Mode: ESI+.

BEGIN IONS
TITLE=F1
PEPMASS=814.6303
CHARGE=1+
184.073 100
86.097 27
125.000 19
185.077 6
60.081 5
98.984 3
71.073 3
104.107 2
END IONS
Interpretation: phosphatidylcholine; PC 38:2; C46H88NO8P; [M+H]+. Sum composition; the individual chains are not resolved. Observed at 5.5 min.
Annotated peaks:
- 184.073: C5H15NO4P+
- 125.000: C2H6O4P+
- 86.097: C5H12N+
- 60.081: C3H10N+

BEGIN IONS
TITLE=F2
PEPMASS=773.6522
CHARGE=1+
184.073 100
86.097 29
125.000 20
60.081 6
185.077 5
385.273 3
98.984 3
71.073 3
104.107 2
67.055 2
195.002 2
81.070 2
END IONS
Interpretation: SM 39:1;O2, C44H89N2O6P, [M+H]+; sphingomyelin by its class-specific fragments. Observed at 5.6 min.
Annotated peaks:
- 184.073: C5H15NO4P+
- 125.000: C2H6O4P+
- 86.097: C5H12N+
- 60.081: C3H10N+

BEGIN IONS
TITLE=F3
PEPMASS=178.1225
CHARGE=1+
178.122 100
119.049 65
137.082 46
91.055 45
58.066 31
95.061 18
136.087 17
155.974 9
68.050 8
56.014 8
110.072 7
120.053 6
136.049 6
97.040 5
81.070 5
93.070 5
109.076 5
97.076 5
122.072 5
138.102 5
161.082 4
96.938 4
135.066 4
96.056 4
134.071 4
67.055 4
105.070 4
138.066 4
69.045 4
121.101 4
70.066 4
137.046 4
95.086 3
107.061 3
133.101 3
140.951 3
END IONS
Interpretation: Composition C11H16NO+; not identified further. Estimated probability 0.96. Observed at 5.6 min.
Chance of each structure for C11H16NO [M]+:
- (2-formylphenyl)methyl-trimethylazanium, C[N+](C)(C)Cc1ccccc1C=O (0.05)
- (4-formylphenyl)methyl-trimethylazanium, C[N+](C)(C)Cc1ccc(C=O)cc1 (0.05)
- other (0.90)
Annotated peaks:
- 178.122: precursor
- 133.101: C10H13+ (CH3NO lost)
- 121.101: C9H13+ (C2H3NO lost)
- 119.049: C8H7O+ (C3H9N lost)
- 105.070: C8H9+ (C3H7NO lost)
- 95.086: C7H11+ (C4H5NO lost)
- 93.070: C7H9+ (C4H7NO lost)
- 91.055: C7H7+ (C4H9NO lost)
- 81.070: C6H9+ (C5H7NO lost)
- 70.066: C4H8N+
- 68.050: C4H6N+
- 67.055: C5H7+
- 58.066: C3H8N+
- 56.014: C2H2NO+

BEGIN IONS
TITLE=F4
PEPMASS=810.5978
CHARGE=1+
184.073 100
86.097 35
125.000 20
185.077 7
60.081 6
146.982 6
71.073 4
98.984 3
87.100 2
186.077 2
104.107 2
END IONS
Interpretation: Likely formula C46H84NO8P ([M+H]+, ion C46H85NO8P+). Estimated probability 0.94. Observed at 5.6 min.
Annotated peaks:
- 184.073: C5H15NO4P+
- 125.000: C2H6O4P+
- 86.097: C5H12N+
- 60.081: C3H10N+

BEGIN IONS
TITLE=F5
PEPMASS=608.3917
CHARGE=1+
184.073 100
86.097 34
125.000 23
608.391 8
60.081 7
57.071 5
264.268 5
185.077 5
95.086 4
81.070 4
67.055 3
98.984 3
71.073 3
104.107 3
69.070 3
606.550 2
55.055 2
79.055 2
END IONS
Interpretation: Likely formula C30H58NO9P ([M+H]+, ion C30H59NO9P+). Estimated probability 0.94. Observed at 5.5 min.
Annotated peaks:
- 608.391: precursor
- 184.073: C5H15NO4P+
- 125.000: C2H6O4P+
- 86.097: C5H12N+
- 60.081: C3H10N+
- 57.071: C4H9+

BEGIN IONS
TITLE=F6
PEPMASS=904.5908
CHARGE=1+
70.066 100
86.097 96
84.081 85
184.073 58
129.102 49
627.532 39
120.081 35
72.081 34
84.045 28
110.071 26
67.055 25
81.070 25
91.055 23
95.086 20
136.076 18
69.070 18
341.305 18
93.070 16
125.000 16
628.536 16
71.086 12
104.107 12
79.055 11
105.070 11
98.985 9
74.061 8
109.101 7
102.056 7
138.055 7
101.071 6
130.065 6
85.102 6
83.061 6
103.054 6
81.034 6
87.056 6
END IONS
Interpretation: Tentative composition C47H87NO13P+. This ion alone may not settle the call. Estimated probability 0.80. Observed at 5.9 min.
Annotated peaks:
- 341.305: C21H41O3+
- 184.073: C5H15NO4P+
- 125.000: C2H6O4P+
- 109.101: C8H13+
- 105.070: C8H9+
- 103.054: C8H7+
- 98.985: H4O4P+
- 95.086: C7H11+
- 93.070: C7H9+
- 91.055: C7H7+
- 85.102: C6H13+
- 81.070: C6H9+
- 81.034: C5H5O+
- 79.055: C6H7+
- 71.086: C5H11+
- 69.070: C5H9+
- 67.055: C5H7+

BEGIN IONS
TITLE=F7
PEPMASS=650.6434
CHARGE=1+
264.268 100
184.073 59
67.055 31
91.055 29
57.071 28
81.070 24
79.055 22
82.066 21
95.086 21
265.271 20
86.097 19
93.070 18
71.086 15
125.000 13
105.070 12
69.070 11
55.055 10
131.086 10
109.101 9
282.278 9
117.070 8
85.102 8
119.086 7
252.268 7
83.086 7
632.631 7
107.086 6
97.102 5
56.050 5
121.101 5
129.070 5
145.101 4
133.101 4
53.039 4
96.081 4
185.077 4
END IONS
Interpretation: Level 3: Cer 18:1;O2/24:0 | C42H83NO3 | [M+H]+. Observed at 5.5 min.
Annotated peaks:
- 264.268: C18H34N+
- 252.268: C17H34N+
- 145.101: C11H13+
- 133.101: C10H13+
- 131.086: C10H11+
- 129.070: C10H9+
- 121.101: C9H13+
- 119.086: C9H11+
- 117.070: C9H9+
- 109.101: C8H13+
- 107.086: C8H11+
- 105.070: C8H9+
- 97.102: C7H13+
- 95.086: C7H11+
- 93.070: C7H9+
- 91.055: C7H7+
- 85.102: C6H13+
- 83.086: C6H11+
- 82.066: C5H8N+
- 81.070: C6H9+
- 79.055: C6H7+
- 71.086: C5H11+
- 69.070: C5H9+
- 67.055: C5H7+
- 57.071: C4H9+
- 56.050: C3H6N+
- 55.055: C4H7+

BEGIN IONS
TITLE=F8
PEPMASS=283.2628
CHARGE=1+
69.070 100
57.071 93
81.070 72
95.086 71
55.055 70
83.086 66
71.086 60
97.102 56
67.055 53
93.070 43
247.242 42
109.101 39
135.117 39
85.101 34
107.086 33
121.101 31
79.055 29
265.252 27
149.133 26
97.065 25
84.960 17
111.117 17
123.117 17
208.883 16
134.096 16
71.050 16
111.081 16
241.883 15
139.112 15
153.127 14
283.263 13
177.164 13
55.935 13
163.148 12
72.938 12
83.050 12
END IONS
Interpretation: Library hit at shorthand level: FA 18:1 | C18H34O2 | [M+H]+. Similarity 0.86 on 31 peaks. Observed at 7.3 min.
Annotated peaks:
- 283.263: precursor
- 265.252: C18H33O+ (H2O lost)
- 247.242: C18H31+ (2 H2O lost)
- 153.127: C10H17O+
- 149.133: C11H17+
- 139.112: C9H15O+
- 135.117: C10H15+
- 123.117: C9H15+
- 121.101: C9H13+
- 111.117: C8H15+
- 111.081: C7H11O+
- 109.101: C8H13+
- 107.086: C8H11+
- 97.102: C7H13+
- 97.065: C6H9O+
- 95.086: C7H11+
- 93.070: C7H9+
- 85.101: C6H13+
- 83.086: C6H11+
- 83.050: C5H7O+
- 81.070: C6H9+
- 79.055: C6H7+
- 71.086: C5H11+
- 69.070: C5H9+
- 67.055: C5H7+
- 57.071: C4H9+
- 55.055: C4H7+

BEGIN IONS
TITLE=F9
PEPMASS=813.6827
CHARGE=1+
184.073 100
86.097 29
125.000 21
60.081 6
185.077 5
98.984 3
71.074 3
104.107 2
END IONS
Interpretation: sphingomyelin; SM 42:2;O2; C47H93N2O6P; [M+H]+. Observed at 5.4 min.
Annotated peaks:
- 184.073: C5H15NO4P+
- 125.000: C2H6O4P+
- 86.097: C5H12N+
- 60.081: C3H10N+

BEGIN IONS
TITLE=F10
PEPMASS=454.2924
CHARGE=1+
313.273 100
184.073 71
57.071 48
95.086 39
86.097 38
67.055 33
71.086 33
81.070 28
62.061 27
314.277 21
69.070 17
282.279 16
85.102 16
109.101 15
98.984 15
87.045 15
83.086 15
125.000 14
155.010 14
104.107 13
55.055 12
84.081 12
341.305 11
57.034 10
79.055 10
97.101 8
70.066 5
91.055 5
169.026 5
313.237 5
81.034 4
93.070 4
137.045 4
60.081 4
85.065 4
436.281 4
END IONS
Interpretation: Composition C21H45NO7P+; not identified further. Estimated probability 1.00. Observed at 5.7 min.
Annotated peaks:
- 313.273: C19H37O3+
- 313.237: C18H33O4+
- 282.279: C18H36NO+
- 184.073: C5H15NO4P+
- 169.026: C4H10O5P+
- 155.010: C3H8O5P+
- 125.000: C2H6O4P+
- 109.101: C8H13+
- 104.107: C5H14NO+
- 98.984: H4O4P+
- 97.101: C7H13+
- 95.086: C7H11+
- 93.070: C7H9+
- 91.055: C7H7+
- 87.045: C4H7O2+
- 86.097: C5H12N+
- 85.102: C6H13+
- 84.081: C5H10N+
- 83.086: C6H11+
- 81.070: C6H9+
- 81.034: C5H5O+
- 79.055: C6H7+
- 71.086: C5H11+
- 70.066: C4H8N+
- 69.070: C5H9+
- 67.055: C5H7+
- 62.061: C2H8NO+
- 60.081: C3H10N+
- 57.071: C4H9+
- 57.034: C3H5O+
- 55.055: C4H7+

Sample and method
Organism or sample type: Mus musculus
Acquired on: Q Exactive
Method: C8 column, positive mode, Q Exactive
Material: heart slices
Extract: dichloromethane-methanol (3:1)
Study: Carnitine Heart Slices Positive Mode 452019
